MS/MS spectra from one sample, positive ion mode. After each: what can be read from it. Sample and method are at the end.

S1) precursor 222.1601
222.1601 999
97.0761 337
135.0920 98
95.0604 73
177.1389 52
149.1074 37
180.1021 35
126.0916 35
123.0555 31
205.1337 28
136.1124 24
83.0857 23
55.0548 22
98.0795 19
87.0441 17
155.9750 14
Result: Ion C12H20N3O+, likely [M+H]+ of C12H19N3O; structure open. It comes off at 2.0 min.
Peak formulas, by exact mass: 222.1601 = precursor; 205.1337 = C12H17N2O+; 177.1389 = C11H17N2+; 149.1074 = C9H13N2+; 136.1124 = C9H14N+; 135.0920 = C8H11N2+; 126.0916 = C7H12NO+; 123.0555 = C6H7N2O+; 97.0761 = C5H9N2+; 95.0604 = C5H7N2+; 83.0857 = C6H11+; 55.0548 = C4H7+

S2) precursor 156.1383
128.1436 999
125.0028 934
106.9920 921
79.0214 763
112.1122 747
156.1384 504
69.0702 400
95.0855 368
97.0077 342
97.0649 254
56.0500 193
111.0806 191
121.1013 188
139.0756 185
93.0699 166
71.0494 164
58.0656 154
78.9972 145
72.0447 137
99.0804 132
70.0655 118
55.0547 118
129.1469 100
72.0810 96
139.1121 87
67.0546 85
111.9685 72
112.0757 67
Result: The ion is C9H18NO+. It comes off at 2.0 min.
Peak formulas, by exact mass: 156.1384 = precursor; 139.1121 = C9H15O+; 128.1436 = C8H18N+; 121.1013 = C9H13+; 112.1122 = C7H14N+; 112.0757 = C6H10NO+; 111.0806 = C7H11O+; 99.0804 = C6H11O+; 97.0649 = C6H9O+; 95.0855 = C7H11+; 93.0699 = C7H9+; 72.0810 = C4H10N+; 72.0447 = C3H6NO+; 71.0494 = C4H7O+; 70.0655 = C4H8N+; 69.0702 = C5H9+; 67.0546 = C5H7+; 58.0656 = C3H8N+; 56.0500 = C3H6N+; 55.0547 = C4H7+

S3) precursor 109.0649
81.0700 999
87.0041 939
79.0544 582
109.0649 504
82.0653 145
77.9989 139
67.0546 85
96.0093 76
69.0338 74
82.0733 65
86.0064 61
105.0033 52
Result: The ion is C7H9O+. Possibly formed in the source. It comes off at 2.4 min.
Peak formulas, by exact mass: 109.0649 = precursor; 81.0700 = C6H9+; 79.0544 = C6H7+; 69.0338 = C4H5O+; 67.0546 = C5H7+

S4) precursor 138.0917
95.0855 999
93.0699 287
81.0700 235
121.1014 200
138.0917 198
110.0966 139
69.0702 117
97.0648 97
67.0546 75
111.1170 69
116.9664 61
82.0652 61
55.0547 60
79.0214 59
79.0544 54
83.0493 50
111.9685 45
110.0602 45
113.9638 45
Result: The ion is C8H12NO+. It comes off at 2.5 min.
Peak formulas, by exact mass: 138.0917 = precursor; 110.0966 = C7H12N+; 110.0602 = C6H8NO+; 97.0648 = C6H9O+; 95.0855 = C7H11+; 93.0699 = C7H9+; 83.0493 = C5H7O+; 82.0652 = C5H8N+; 81.0700 = C6H9+; 79.0544 = C6H7+; 69.0702 = C5H9+; 67.0546 = C5H7+; 55.0547 = C4H7+

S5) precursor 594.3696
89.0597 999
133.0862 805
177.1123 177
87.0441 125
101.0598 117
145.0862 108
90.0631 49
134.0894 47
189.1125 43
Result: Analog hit: dodecaethylene glycol | OCCOCCOCCOCCOCCOCCOCCOCCOCCOCCOCCOCCO | [M+NH4]+ | delta +30.0106 | +CH2O. That gives C25H52O14 ([M+NH4]+). The scaffold is a hypothesis. It comes off at 2.6 min.
Peak formulas, by exact mass: 177.1123 = C8H17O4+; 133.0862 = C6H13O3+; 89.0597 = C4H9O2+; 87.0441 = C4H7O2+

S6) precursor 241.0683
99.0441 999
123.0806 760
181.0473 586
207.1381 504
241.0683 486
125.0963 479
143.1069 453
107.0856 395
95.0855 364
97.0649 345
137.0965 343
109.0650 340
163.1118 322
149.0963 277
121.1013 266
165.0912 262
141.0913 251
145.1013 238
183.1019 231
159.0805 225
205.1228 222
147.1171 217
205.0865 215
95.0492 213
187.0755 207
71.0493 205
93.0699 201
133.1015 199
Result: Ion C9H14NaO6+, likely [M+Na]+ of C9H14O6; structure open. It comes off at 3.0 min.
Peak formulas, by exact mass: 241.0683 = precursor; 181.0473 = C7H10NaO4+; 123.0806 = C8H11O+; 109.0650 = C7H9O+; 99.0441 = C5H7O2+; 97.0649 = C6H9O+; 95.0855 = C7H11+; 95.0492 = C6H7O+; 93.0699 = C7H9+; 71.0493 = C4H7O+

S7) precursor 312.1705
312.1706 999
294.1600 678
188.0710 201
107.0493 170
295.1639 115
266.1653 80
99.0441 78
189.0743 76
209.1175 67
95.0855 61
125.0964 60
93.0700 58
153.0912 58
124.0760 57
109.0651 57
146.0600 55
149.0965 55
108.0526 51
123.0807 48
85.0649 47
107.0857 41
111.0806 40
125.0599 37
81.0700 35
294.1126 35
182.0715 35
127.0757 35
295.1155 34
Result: The ion is C18H22N3O2+. It comes off at 3.0 min.
Peak formulas, by exact mass: 312.1706 = precursor; 294.1600 = C18H20N3O+; 266.1653 = C17H20N3+; 188.0710 = C11H10NO2+; 182.0715 = C11H8N3+; 153.0912 = C9H13O2+; 149.0965 = C10H13O+; 146.0600 = C9H8NO+; 127.0757 = C7H11O2+; 125.0964 = C8H13O+; 125.0599 = C7H9O2+; 124.0760 = C7H10NO+; 123.0807 = C8H11O+; 111.0806 = C7H11O+; 109.0651 = C7H9O+; 107.0857 = C8H11+; 107.0493 = C7H7O+; 99.0441 = C5H7O2+; 95.0855 = C7H11+; 93.0700 = C7H9+; 85.0649 = C5H9O+; 81.0700 = C6H9+

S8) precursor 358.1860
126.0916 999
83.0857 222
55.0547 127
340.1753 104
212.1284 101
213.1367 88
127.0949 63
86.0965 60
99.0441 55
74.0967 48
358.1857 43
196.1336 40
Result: The ion is best explained as C17H28NO7+. It comes off at 3.0 min.
Peak formulas, by exact mass: 358.1857 = precursor; 340.1753 = C17H26NO6+; 212.1284 = C11H18NO3+; 196.1336 = C11H18NO2+; 126.0916 = C7H12NO+; 99.0441 = C5H7O2+; 86.0965 = C5H12N+; 83.0857 = C6H11+; 74.0967 = C4H12N+; 55.0547 = C4H7+

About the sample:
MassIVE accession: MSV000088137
